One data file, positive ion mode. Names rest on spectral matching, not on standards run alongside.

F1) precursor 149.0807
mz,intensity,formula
56.9651,4,
57.0338,100,C3H5O+ (loss of C3H8O3)
59.0493,9,C3H7O+ (loss of C3H6O3)
75.0441,82,C3H7O2+ (loss of C3H6O2)
83.0493,3,
84.0151,2,
84.0443,4,
87.0441,28,C4H7O2+ (loss of C2H6O2)
88.0757,5,
93.0204,5,
93.0698,6,
97.0075,19,
101.0599,10,C5H9O2+ (loss of CH4O2)
103.0543,4,
105.9632,5,
107.9599,5,
113.0588,4,C6H9O2+ (loss of 2 H2O)
119.0702,5,C5H11O3+ (loss of CH2O)
120.0235,7,
121.0285,7,
121.0646,2,
130.0079,11,
130.9669,5,
131.0014,5,
131.0703,18,C6H11O3+ (loss of H2O)
140.0822,3,
149.0811,20,precursor
ID: The ion is C6H13O4+. RT = 2.4 min

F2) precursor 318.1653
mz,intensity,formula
70.0652,4,C4H8N+
72.0807,5,C4H10N+
84.0442,2,
84.0807,5,C5H10N+
86.0963,56,C5H12N+
88.0392,2,
102.0548,5,C4H8NO2+
116.0704,2,
120.0806,2,
130.0859,2,
132.1018,2,
133.0604,2,
141.0656,3,
143.1177,5,C7H15N2O+ (loss of C6H9NO5)
147.1121,2,
155.1176,6,C8H15N2O+ (loss of C5H9NO5)
157.1335,17,C8H17N2O+ (loss of C5H7NO5)
159.0764,3,
173.0919,9,C7H13N2O3+ (loss of C6H11NO3)
183.1127,5,C9H15N2O2+ (loss of C4H9NO4)
184.0965,3,
185.1278,2,
201.1231,100,C9H17N2O3+ (loss of C4H7NO3)
215.1389,5,C10H19N2O3+ (loss of C3H5NO3)
229.1181,6,C10H17N2O4+ (loss of C3H7NO2)
ID: Likely formula C13H23N3O6 ([M+H]+, ion C13H24N3O6+). RT = 2.5 min

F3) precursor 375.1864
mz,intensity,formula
70.0287,5,C3H4NO+
70.0652,14,C4H8N+
72.0808,8,C4H10N+
84.0445,5,C4H6NO+
84.0808,9,C5H10N+
86.0964,100,C5H12N+
88.0393,3,
101.0710,3,
102.0550,3,
110.0713,3,
116.0706,6,C5H10NO2+
129.0659,7,C5H9N2O2+
129.1020,5,C6H13N2O+
130.0862,3,
132.1016,4,C6H14NO2+
133.0607,16,C4H9N2O3+
143.1177,3,
145.0607,3,
147.0763,14,C5H11N2O3+
147.1126,5,C6H15N2O2+
173.0556,4,C6H9N2O4+
183.1134,4,
187.1441,6,C9H19N2O2+ (loss of C6H8N2O5)
189.1228,3,
199.0707,3,
201.1231,54,C9H17N2O3+ (loss of C6H10N2O4)
215.1391,3,
216.0981,3,
226.0823,4,
229.1181,15,C10H17N2O4+ (loss of C5H10N2O3)
240.1338,5,C11H18N3O3+ (loss of C4H9NO4)
244.0924,6,C9H14N3O5+ (loss of C6H13NO2)
247.1102,3,
258.1438,3,
288.1451,4,
294.1443,3,
ID: Likely formula C15H26N4O7 ([M+H]+, ion C15H27N4O7+). RT = 2.5 min

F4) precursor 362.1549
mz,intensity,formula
70.0288,19,C3H4NO+
70.0652,12,C4H8N+
72.0808,9,C4H10N+
74.0237,6,C2H4NO2+
84.0444,5,C4H6NO+
84.0808,10,C5H10N+
86.0964,100,C5H12N+
87.0551,4,
88.0393,44,C3H6NO2+
102.0550,6,C4H8NO2+
104.0528,6,
110.0713,4,
116.0707,5,C5H10NO2+
130.0499,32,C5H8NO3+
130.0861,4,
132.1019,54,C6H14NO2+
142.0499,5,C6H8NO3+
157.0605,14,C6H9N2O3+
158.0448,54,C6H8NO4+
159.0764,12,C6H11N2O3+
166.0862,4,
183.1128,9,C9H15N2O2+ (loss of C5H9NO6)
184.1089,4,
185.0556,98,C7H9N2O4+ (loss of C7H15NO4)
187.1076,4,C8H15N2O3+ (loss of C6H9NO5)
201.1232,21,C9H17N2O3+ (loss of C5H7NO5)
203.0661,36,C7H11N2O5+ (loss of C7H13NO3)
212.0914,4,C10H14NO4+ (loss of C4H10N2O4)
213.0501,5,C8H9N2O5+ (loss of C6H15NO3)
215.1388,13,C10H19N2O3+ (loss of C4H5NO5)
217.0813,7,C8H13N2O5+ (loss of C6H11NO3)
229.1180,5,C10H17N2O4+ (loss of C4H7NO4)
231.0610,36,C8H11N2O6+ (loss of C6H13NO2)
247.1289,11,C10H19N2O5+ (loss of C4H5NO3)
280.1288,8,C13H18N3O4+ (loss of CH6O4)
298.1392,6,C13H20N3O5+ (loss of CH2O2 + H2O)
ID: Likely formula C14H23N3O8 ([M+H]+, ion C14H24N3O8+). Likely class: Polypeptides. RT = 2.5 min.
Ranked candidates for C14H23N3O8 [M+H]+: Asp-Asp-Ile, CCC(C)C(NC(=O)C(CC(=O)O)NC(=O)C(N)CC(=O)O)C(=O)O 13%; Asp-Asp-Leu, CC(C)CC(NC(=O)C(CC(=O)O)NC(=O)C(N)CC(=O)O)C(=O)O 11%; something else 76%

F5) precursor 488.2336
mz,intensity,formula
70.0288,7,C3H4NO+
70.0652,37,C4H8N+
72.0808,14,C4H10N+
84.0443,5,C4H6NO+
84.0807,9,C5H10N+
86.0601,10,C4H8NO+
86.0964,54,C5H12N+
101.0711,6,C4H9N2O+
110.0715,4,C5H8N3+
116.0705,14,C5H10NO2+
129.0656,8,C5H9N2O2+
129.1020,8,C6H13N2O+
132.0655,100,C5H10NO3+
143.1179,4,C7H15N2O+
155.0813,4,
155.1178,16,C8H15N2O+
169.1339,4,
171.1129,5,C8H15N2O2+
183.1127,36,C9H15N2O2+
183.1487,4,
189.0869,6,C7H13N2O4+
197.1279,8,C10H17N2O2+
201.1232,79,C9H17N2O3+
203.1026,14,C8H15N2O4+
215.1388,7,C10H19N2O3+
227.1388,19,C11H19N2O3+
229.1181,51,C10H17N2O4+
240.1336,4,
244.0924,5,C9H14N3O5+
255.1333,18,C12H19N2O4+
258.1445,5,C11H20N3O4+
268.1286,4,C12H18N3O4+
286.1393,85,C12H20N3O5+
311.1698,6,C13H27O8+ (loss of C7H7N5O)
312.1537,8,
329.1811,22,
ID: Likely formula C20H33N5O9 ([M+H]+, ion C20H34N5O9+). Likely class: Polypeptides. RT = 2.5 min

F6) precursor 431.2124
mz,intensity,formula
70.0652,9,C4H8N+
72.0808,6,C4H10N+
84.0442,4,
84.0806,3,
86.0599,9,C4H8NO+
86.0963,82,C5H12N+
116.0705,5,C5H10NO2+
129.1021,2,
130.0498,7,C5H8NO3+
132.0654,100,C5H10NO3+
143.1178,24,C7H15N2O+
159.0765,3,
169.0606,23,C7H9N2O3+
171.0763,2,
171.1127,5,C8H15N2O2+
187.0712,72,C7H11N2O4+
187.1064,5,
215.1022,3,
217.1177,3,
245.1495,5,C11H21N2O4+ (loss of C7H10N2O4)
260.1234,3,
272.1599,7,C12H22N3O4+ (loss of C6H9NO4)
282.1446,6,C13H20N3O4+ (loss of C5H11NO4)
300.1540,3,
ID: Likely formula C18H30N4O8 ([M+H]+, ion C18H31N4O8+). RT = 2.5 min

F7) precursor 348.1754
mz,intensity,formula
60.0446,8,C2H6NO+
70.0288,8,C3H4NO+
70.0652,29,C4H8N+
72.0808,20,C4H10N+
74.0600,21,C3H8NO+
84.0443,9,C4H6NO+
84.0807,22,C5H10N+
86.0963,98,C5H12N+
88.0393,7,C3H6NO2+
102.0548,10,C4H8NO2+
110.0712,9,C5H8N3+
116.0705,11,C5H10NO2+
120.0653,12,C4H10NO3+
120.0805,9,C8H10N+
129.1022,9,C6H13N2O+
132.0652,6,C5H10NO3+
132.1018,21,C6H14NO2+
144.0655,13,C6H10NO3+
154.0499,8,C7H8NO3+ (loss of C7H18N2O4)
155.1169,9,C8H15N2O+ (loss of C6H11NO6)
170.1177,6,C9H16NO2+ (loss of C5H10N2O5)
171.0763,18,C7H11N2O3+ (loss of C7H15NO4)
173.1288,7,C8H17N2O2+ (loss of C6H9NO5)
177.0544,23,C10H9O3+ (loss of C4H17N3O4)
178.0573,8,
183.1126,6,C9H15N2O2+ (loss of C5H11NO5)
184.0966,8,C9H14NO3+ (loss of C5H12N2O4)
189.0868,33,C7H13N2O4+ (loss of C7H13NO3)
201.1232,100,C9H17N2O3+ (loss of C5H9NO4)
215.1388,51,C10H19N2O3+ (loss of C4H7NO4)
217.0818,11,C8H13N2O5+ (loss of C6H13NO2)
229.1176,8,C10H17N2O4+ (loss of C4H9NO3)
248.1277,6,
250.1438,16,
257.1497,8,C12H21N2O4+ (loss of C2H5NO3)
267.1708,11,
ID: Likely formula C14H25N3O7 ([M+H]+, ion C14H26N3O7+). RT = 2.5 min

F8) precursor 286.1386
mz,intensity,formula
55.0546,3,
70.0652,10,C4H8N+
72.0808,51,C4H10N+
84.0444,3,
84.0808,8,C5H10N+
86.0964,100,C5H12N+
99.0552,5,C4H7N2O+ (loss of C8H13NO4)
105.0334,10,C7H5O+ (loss of C5H15N3O4)
110.0713,10,C5H8N3+ (loss of C7H12O5)
115.0500,2,
116.0707,8,C5H10NO2+ (loss of C7H10N2O3)
118.0862,7,C5H12NO2+ (loss of C7H8N2O3)
120.0807,3,
127.0503,7,C5H7N2O2+ (loss of C7H13NO3)
127.0864,4,C6H11N2O+ (loss of C6H9NO4)
129.1021,7,C6H13N2O+ (loss of C6H7NO4)
130.0497,5,C5H8NO3+ (loss of C7H12N2O2)
134.0602,3,
141.0658,2,
145.0607,10,C5H9N2O3+ (loss of C7H11NO2)
155.1182,6,C8H15N2O+ (loss of C4H5NO4)
162.0548,4,
166.0609,3,
168.0768,7,C7H10N3O2+ (loss of C5H10O3)
169.0607,26,C7H9N2O3+ (loss of C5H11NO2)
173.0556,11,C6H9N2O4+ (loss of C6H11NO)
173.0919,7,C7H13N2O3+ (loss of C5H7NO2)
183.1129,7,C9H15N2O2+ (loss of C3H5NO3)
183.1493,2,
187.0713,11,C7H11N2O4+ (loss of C5H9NO)
197.0916,9,C9H13N2O3+ (loss of C3H7NO2)
212.1187,4,
240.1331,5,C11H18N3O3+ (loss of CH2O2)
249.0418,3,
257.1401,3,
286.1389,6,precursor
ID: Tentative composition C12H20N3O5+. Possibly an in-source product of F5. RT = 2.6 min

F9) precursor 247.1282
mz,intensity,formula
70.0288,34,C3H4NO+ (loss of C7H15NO4)
74.0236,14,C2H4NO2+ (loss of C8H15NO3)
86.0963,100,C5H12N+ (loss of C5H7NO5)
88.0392,7,C3H6NO2+ (loss of C7H13NO3)
132.1018,49,C6H14NO2+ (loss of C4H5NO3)
155.1177,11,C8H15N2O+ (loss of C2H4O4)
183.1128,2,
184.0966,4,C9H14NO3+ (loss of CH5NO2)
201.1230,68,C9H17N2O3+ (loss of CH2O2)
247.1288,7,precursor
ID: The ion is C10H19N2O5+. RT = 2.6 min

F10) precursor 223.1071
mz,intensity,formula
70.0652,10,
120.0807,100,C8H10N+ phenylalanine immonium
149.0121,3,
149.0597,2,C9H9O2+ (piece *C(Cc1ccccc1)C(=O)O)
166.0862,77,C9H12NO2+ (piece *NC(Cc1ccccc1)C(=O)O)
177.1022,21,C10H13N2O+ (loss of CH2O2)
195.1128,7,
223.1091,5,precursor
ID: [M+H]+ of Glycyl-L-phenylalanine (C11H14N2O3); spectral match. NCC(=O)NC(Cc1ccccc1)C(=O)O. RT = 2.6 min

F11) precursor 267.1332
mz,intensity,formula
56.0497,7,C3H6N+
58.0655,3,C3H8N+
70.0651,5,C4H8N+ (loss of C9H11NO4)
72.0808,6,C4H10N+ (loss of C9H9NO4)
74.0600,100,C3H8NO+ (loss of C10H11NO3)
81.0700,3,
84.0445,3,C4H6NO+ (loss of C9H13NO3)
84.0808,7,C5H10N+ (loss of C8H9NO4)
86.0964,7,C5H12N+ (loss of C8H7NO4)
120.0114,24,
120.0807,31,C8H10N+ (loss of C5H9NO4)
135.0231,5,
153.0339,3,
166.0862,59,C9H12NO2+ (loss of C4H7NO2)
178.0583,3,
202.0888,5,
221.1287,10,C12H17N2O2+ (loss of CH2O2)
230.0847,5,
249.1227,3,C13H17N2O3+ (loss of H2O)
250.1435,7,
267.1359,8,precursor
ID: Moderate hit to H-Thr-Phe-OH, CC(O)C(N)C(=O)NC(Cc1ccccc1)C(=O)O; C13H18N2O4 as [M+H]+. The formula is firmer than the structure. RT = 2.7 min

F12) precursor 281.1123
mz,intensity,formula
70.0288,7,C3H4NO+
70.0652,4,
72.0808,4,
84.0807,9,
86.0964,15,
88.0393,43,C3H6NO2+ (loss of C10H11NO3)
118.0319,3,
120.0808,100,C8H10N+ phenylalanine immonium
130.0652,6,C9H8N+ (loss of C4H9NO5)
131.0489,5,C9H7O+ (loss of C4H10N2O4)
147.0915,5,C9H11N2+ (loss of C4H6O5)
149.0598,5,C9H9O2+ (piece *C(Cc1ccccc1)C(=O)O)
166.0862,97,C9H12NO2+ (piece *NC(Cc1ccccc1)C(=O)O)
172.0756,5,C11H10NO+ (loss of C2H7NO4)
175.0865,36,C10H11N2O+ (loss of C3H6O4)
189.1022,2,C11H13N2O+ (loss of C2H4O4)
190.0858,4,C11H12NO2+ (loss of C2H5NO3)
199.0389,3,
200.0705,47,C12H10NO2+ (loss of CH7NO3)
203.0811,2,C11H11N2O2+ (loss of C2H6O3)
217.0492,5,
217.0974,7,C12H13N2O2+ (loss of CH2O2 + H2O)
218.0809,4,C12H12NO3+ (loss of CH5NO2)
221.0918,18,C11H13N2O3+ (piece *C(N)C(=O)NC(Cc1ccccc1)C(=O)O)
228.0658,3,C13H10NO3+ (loss of 2 H2O + NH3)
235.1075,27,C12H15N2O3+ (loss of CH2O2)
246.0758,12,C13H12NO4+ (loss of H2O + NH3)
ID: [M+H]+ of Asp-Phe (C13H16N2O5); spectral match. OC(=O)C(Cc1ccccc1)NC(=O)C(N)CC(=O)O. (Organic acids and derivatives > Carboxylic acids and derivatives). RT = 2.7 min

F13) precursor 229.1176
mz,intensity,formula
69.0699,5,C5H9+ (loss of C5H8N2O4)
70.0288,4,C3H4NO+ (loss of C7H13NO3)
70.0652,4,
86.0963,11,C5H12N+ (loss of C5H5NO4)
87.0553,5,C3H7N2O+ (loss of C7H10O3)
99.0552,5,C4H7N2O+ (loss of C6H10O3)
112.1119,5,C7H14N+ (loss of C3H3NO4)
113.1072,3,
113.9634,2,
115.0501,54,C4H7N2O2+ (loss of C6H10O2)
116.0705,4,
138.0912,17,C8H12NO+ (loss of C2H5NO3)
141.1021,2,
154.9816,3,
155.1178,100,C8H15N2O+ (loss of C2H2O3)
164.9844,11,
183.1127,87,C9H15N2O2+ (loss of CH2O2)
188.0000,5,
199.0078,6,
209.0598,10,
ID: The ion is C10H17N2O4+. Possibly formed in the source. RT = 2.7 min

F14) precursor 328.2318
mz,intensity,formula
70.0652,9,
72.0808,4,
84.0808,6,
86.0964,10,
89.0596,100,C4H9O2+
110.0714,4,
116.0705,4,
129.1020,3,
133.0859,73,C6H13O3+ (loss of C8H21NO4)
156.0766,2,
177.1120,19,C8H17O4+ (loss of C6H17NO3)
195.1226,4,
215.1390,3,
239.1482,3,
282.1810,19,
283.1748,18,C12H27O7+ (loss of C2H7N)
ID: Likely formula C14H30O7 ([M+NH4]+, ion C14H34NO7+). RT = 2.8 min.
Ranked candidates for C14H30O7 [M+NH4]+: CCOCCOCCOCCOCCOCCOCCO 48%; CCC(O)COCCOCCOCCOCCOCCO 3%; something else 49%

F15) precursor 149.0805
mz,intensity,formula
56.0498,16,
56.9651,2,
57.0338,100,C3H5O+ (loss of C3H8O3)
59.0494,10,C3H7O+ (loss of C3H6O3)
65.0389,2,
70.0653,2,
75.0441,75,C3H7O2+ (loss of C3H6O2)
83.0493,4,
84.0149,20,
84.0442,4,
87.0440,27,C4H7O2+ (loss of C2H6O2)
88.0756,8,
91.0542,4,
93.0202,18,
93.0698,7,
97.0075,23,
101.0596,4,
102.0548,8,
103.0542,9,
104.0528,20,
105.9628,3,
107.0855,4,
107.9599,12,
119.0706,3,
120.0234,13,
121.0283,4,
121.0647,4,
121.1013,6,
122.0190,3,
130.0077,13,
130.9663,3,
131.0491,21,
131.0704,18,C6H11O3+ (loss of H2O)
133.0320,12,
149.0815,18,precursor
ID: The ion is C6H13O4+. RT = 2.8 min

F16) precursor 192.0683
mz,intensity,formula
56.0498,22,C3H6N+ (loss of C4H8O3S)
61.0109,15,C2H5S+ (loss of C5H9NO3)
98.0600,49,C5H8NO+ (loss of C2H6O2S)
102.0549,7,C4H8NO2+ (loss of C3H6OS)
104.0528,99,C4H10NS+ (loss of C3H4O3)
105.9629,15,
107.9599,12,
128.0192,11,
133.0317,30,C5H9O2S+ (loss of C2H5NO)
133.0643,3,
144.0655,100,C6H10NO3+ (loss of CH4S)
146.0633,23,C6H12NOS+ (loss of CH2O2)
149.9528,5,
150.0583,65,C5H12NO2S+ (loss of C2H2O)
151.9496,4,
151.9768,2,
163.0580,3,
167.9633,2,
169.9606,3,
ID: C7H13NO3S, seen as [M+H]+. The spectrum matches N-acetyl-dl-methionine, S(C)CCC(NC(C)=O)C(=O)O (MSI level 2). Ambiguous: CCCC(=O)NC(CS)C(=O)O fits too. RT = 2.8 min

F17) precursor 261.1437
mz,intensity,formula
60.0446,9,C2H6NO+
70.0288,42,C3H4NO+ (loss of C8H17NO4)
70.0651,9,C4H8N+ (loss of C7H13NO5)
84.0445,4,
84.0807,5,C5H10N+ (loss of C6H11NO5)
86.0964,100,C5H12N+ (loss of C6H9NO5)
88.0393,30,C3H6NO2+ (loss of C8H15NO3)
102.0549,95,C4H8NO2+ (loss of C7H13NO3)
104.0529,3,
113.0232,5,C5H5O3+ (loss of C6H16N2O2)
113.0597,9,C6H9O2+ (loss of C5H12N2O3)
120.0807,5,C8H10N+ (loss of C3H11NO5)
128.1068,8,C7H14NO+ (loss of C4H7NO4)
129.0547,14,C6H9O3+ (loss of C5H12N2O2)
130.0498,2,
132.1019,84,C6H14NO2+ (loss of C5H7NO3)
136.0758,7,C8H10NO+ (loss of C3H11NO4)
149.0126,3,
150.0585,4,
155.1180,14,C8H15N2O+ (loss of C3H6O4)
156.1022,6,C8H14NO2+ (loss of C3H7NO3)
157.1338,5,C8H17N2O+ (loss of C3H4O4)
167.0814,4,
170.1177,18,C9H16NO2+ (loss of C2H5NO3)
187.0970,3,
197.1280,4,
201.1232,27,C9H17N2O3+ (loss of C2H4O2)
202.0515,2,
203.0820,4,
213.0867,4,
215.1389,71,C10H19N2O3+ (loss of CH2O2)
245.0918,4,
261.1451,6,precursor
ID: Likely formula C11H20N2O5 ([M+H]+, ion C11H21N2O5+). Likely class: Carboxylic acids and derivatives. RT = 2.8 min

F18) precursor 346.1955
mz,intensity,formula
55.0546,4,C4H7+
70.0652,7,C4H8N+
72.0808,100,C4H10N+
84.0807,3,
86.0964,36,C5H12N+
89.0596,5,C4H9O2+
116.0705,10,C5H10NO2+
117.0742,5,
120.0808,2,
132.1019,18,C6H14NO2+
143.1178,6,C7H15N2O+
169.0971,21,C8H13N2O2+ (loss of C7H15NO4)
183.1133,3,
186.1233,5,C8H16N3O2+ (loss of C7H12O4)
187.1076,31,C8H15N2O3+ (loss of C7H13NO3)
190.0318,8,
201.1231,22,C9H17N2O3+ (loss of C6H11NO3)
202.1267,3,
208.0425,3,
212.0914,8,C10H14NO4+ (loss of C5H14N2O2)
215.1026,20,C9H15N2O4+ (loss of C6H13NO2)
226.0534,2,
229.1181,8,C10H17N2O4+ (loss of C5H11NO2)
233.1128,2,
247.1285,27,C10H19N2O5+ (loss of C5H9NO)
265.0837,2,
283.0935,4,
ID: Likely formula C15H27N3O6 ([M+H]+, ion C15H28N3O6+). Likely class: Polypeptides. RT = 2.9 min.
Ranked candidates for C15H27N3O6 [M+H]+: Val-Asp-Ile, CCC(C)C(NC(=O)C(CC(=O)O)NC(=O)C(N)C(C)C)C(=O)O 9%; Val-Asp-Leu, CC(C)CC(NC(=O)C(CC(=O)O)NC(=O)C(N)C(C)C)C(=O)O 7%; something else 84%

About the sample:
Species: Ursus arctos
Mass spectrometer: Q Exactive
Study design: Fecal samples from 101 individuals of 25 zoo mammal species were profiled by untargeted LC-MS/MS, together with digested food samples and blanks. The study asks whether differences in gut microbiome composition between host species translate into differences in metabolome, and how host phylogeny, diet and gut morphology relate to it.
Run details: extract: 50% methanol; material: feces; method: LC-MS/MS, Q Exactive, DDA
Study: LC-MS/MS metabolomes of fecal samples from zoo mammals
Tags: Feces
